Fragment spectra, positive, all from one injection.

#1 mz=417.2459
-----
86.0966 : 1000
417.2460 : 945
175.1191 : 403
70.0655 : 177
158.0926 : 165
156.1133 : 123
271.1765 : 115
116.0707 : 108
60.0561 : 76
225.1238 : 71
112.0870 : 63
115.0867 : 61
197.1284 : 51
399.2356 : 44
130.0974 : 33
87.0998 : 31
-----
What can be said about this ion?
Fragment formulas: 175.1191 C6H15N4O2+, 86.0966 C5H12N+. Ion C17H33N6O6+, likely [M+H]+ of C17H32N6O6; structure open. Class: Polypeptides. Eluted at 42 s.

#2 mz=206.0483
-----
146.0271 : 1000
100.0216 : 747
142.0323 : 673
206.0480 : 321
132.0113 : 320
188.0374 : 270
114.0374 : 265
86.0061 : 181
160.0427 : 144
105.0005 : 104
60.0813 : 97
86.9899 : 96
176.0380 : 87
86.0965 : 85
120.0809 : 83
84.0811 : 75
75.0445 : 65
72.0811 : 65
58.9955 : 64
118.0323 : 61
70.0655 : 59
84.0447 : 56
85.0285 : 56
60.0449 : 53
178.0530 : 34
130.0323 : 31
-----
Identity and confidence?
Fragments: 146.0271 C5H8NO2S+, 100.0216 C4H6NS+. Ion C7H12NO4S+, likely [M+H]+ of C7H11NO4S; structure open. Class: Carboxylic acids and derivatives. Eluted at 42 s.
Candidates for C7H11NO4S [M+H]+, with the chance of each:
- 7% CC(C(=O)O)C1NC(C(=O)O)CS1 (in silico)
- 7% O=C(O)CCC1NC(C(=O)O)CS1 (in silico)
- 86% other

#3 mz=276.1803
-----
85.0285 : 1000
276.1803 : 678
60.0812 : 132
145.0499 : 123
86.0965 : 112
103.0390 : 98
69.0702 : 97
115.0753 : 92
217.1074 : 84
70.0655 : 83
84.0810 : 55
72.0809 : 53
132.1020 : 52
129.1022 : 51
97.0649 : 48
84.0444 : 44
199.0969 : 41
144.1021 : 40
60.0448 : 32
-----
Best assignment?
Peaks explained: 145.0499 C6H9O4+, 85.0285 C4H5O2+, 60.0812 C3H10N+. Fragments are those of a acylcarnitine. Mass fits CAR 6:0;O, C13H25NO5, as [M+H]+. Eluted at 48 s.

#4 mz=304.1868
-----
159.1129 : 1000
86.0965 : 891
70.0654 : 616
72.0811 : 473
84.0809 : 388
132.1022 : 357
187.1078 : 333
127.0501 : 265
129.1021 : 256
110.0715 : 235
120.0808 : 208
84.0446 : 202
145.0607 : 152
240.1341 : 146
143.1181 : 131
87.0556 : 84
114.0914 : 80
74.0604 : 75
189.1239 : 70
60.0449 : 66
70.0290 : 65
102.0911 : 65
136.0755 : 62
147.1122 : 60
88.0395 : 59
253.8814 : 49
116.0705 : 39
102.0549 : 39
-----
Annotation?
Ion C13H26N3O5+, likely [M+H]+ of C13H25N3O5; structure open. Eluted at 49 s.
Candidates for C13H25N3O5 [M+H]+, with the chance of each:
- 32% Ser-Val-Val, CC(C)C(NC(=O)C(NC(=O)C(N)CO)C(C)C)C(=O)O
- 68% other

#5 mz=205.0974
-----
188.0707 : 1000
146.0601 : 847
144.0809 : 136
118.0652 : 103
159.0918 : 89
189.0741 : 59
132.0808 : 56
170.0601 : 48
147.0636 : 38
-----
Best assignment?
Fragments: 188.0707 C11H10NO2+, 146.0601 C9H8NO+, 144.0809 C10H10N+, 118.0652 C8H8N+. Neutral formula C11H12N2O2 ([M+H]+); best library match Tryptophan, SMILES O=C(O)C(N)Cc1c[nH]c2ccccc12. The spectrum does not separate it from O=C(O)CNCc1c[nH]c2ccccc12. Belongs to Indoles and derivatives. Eluted at 49 s.

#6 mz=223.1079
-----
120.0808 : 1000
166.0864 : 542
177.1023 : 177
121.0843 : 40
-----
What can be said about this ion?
Neutral losses: CH2O2 (formic acid (or H2O + CO)) to 177.1023. Diagnostic: 120.0808 phenylalanine immonium. Putatively Glycyl-L-phenylalanine (C11H14N2O3, [M+H]+): NCC(=O)NC(Cc1ccccc1)C(=O)O. Compound class: Organic acids and derivatives / Carboxylic acids and derivatives. Eluted at 50 s.

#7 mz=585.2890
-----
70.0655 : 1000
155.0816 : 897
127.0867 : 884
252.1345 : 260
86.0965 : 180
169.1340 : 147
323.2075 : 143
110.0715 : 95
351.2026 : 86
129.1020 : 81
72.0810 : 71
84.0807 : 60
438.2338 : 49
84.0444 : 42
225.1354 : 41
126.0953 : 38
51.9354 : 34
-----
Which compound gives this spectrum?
Main product ions: 252.1345 C12H18N3O3+, 169.1340 C9H17N2O+, 155.0816 C7H11N2O2+, 127.0867 C6H11N2O+, 86.0965 C5H12N+, 70.0655 C4H8N+. Ion C25H41N6O10+, likely [M+H]+ of C25H40N6O10; structure open. Class: Polypeptides. Eluted at 54 s.
Candidates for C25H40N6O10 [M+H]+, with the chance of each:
- 21% CC(C)C(NC(=O)C1CCCN1C(=O)C1CCCN1C(=O)CN)C(=O)NC(CO)C(=O)NC(CCC(=O)O)C(=O)O (in silico)
- 79% other

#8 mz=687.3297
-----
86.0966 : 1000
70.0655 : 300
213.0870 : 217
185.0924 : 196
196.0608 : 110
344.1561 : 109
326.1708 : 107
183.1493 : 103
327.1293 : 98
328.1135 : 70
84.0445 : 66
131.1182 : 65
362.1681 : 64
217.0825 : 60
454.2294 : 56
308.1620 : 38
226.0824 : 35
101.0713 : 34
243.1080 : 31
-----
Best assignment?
Peaks explained: 326.1708 C15H24N3O5+, 213.0870 C9H13N2O4+, 196.0608 C9H10NO4+, 185.0924 C8H13N2O3+, 86.0966 C5H12N+, 70.0655 C4H8N+. Ion C28H47N8O12+, likely [M+H]+ of C28H46N8O12; structure open. Class: Polypeptides. Eluted at 55 s.
Candidates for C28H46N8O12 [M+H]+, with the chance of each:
- 16% CCC(C)C(NC(=O)C1CCCN1C(=O)C(N)CC(=O)O)C(=O)NC(CCC(N)=O)C(=O)NC(CC(N)=O)C(=O)NC(C(=O)O)C(C)O (in silico)
- 84% other
